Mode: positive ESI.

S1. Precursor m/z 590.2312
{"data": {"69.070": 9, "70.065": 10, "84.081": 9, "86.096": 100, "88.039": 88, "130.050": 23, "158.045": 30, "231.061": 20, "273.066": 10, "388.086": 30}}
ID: C23H36N5O13+; most likely C23H35N5O13 as [M+H]+. No structure assigned. tR 3.7 min.
Chance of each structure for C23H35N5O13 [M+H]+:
  CCC(C)C(NC(=O)C(CC(=O)O)NC(=O)C(CC(=O)O)NC(=O)C(CC(=O)O)NC(C)=O)C(=O)NC(C)C(=O)O (in silico): 10%
  CCC(C)C(NC(=O)C(CC(=O)O)NC(C)=O)C(=O)NC(CC(=O)O)C(=O)NC(CC(=O)O)C(=O)NC(C)C(=O)O (in silico): 6%
  something else: 84%
Peaks:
  m/z 69.070 C5H9+
  m/z 70.065 C4H8N+
  m/z 84.081 C5H10N+
  m/z 86.096 C5H12N+
  m/z 88.039 C3H6NO2+
  m/z 130.050 C5H8NO3+
  m/z 231.061 C8H11N2O6+

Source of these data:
Sample origin: Homo sapiens
MS platform: Q Exactive
Treatment: before Trikafta
Clinical group: cystic fibrosis
Title: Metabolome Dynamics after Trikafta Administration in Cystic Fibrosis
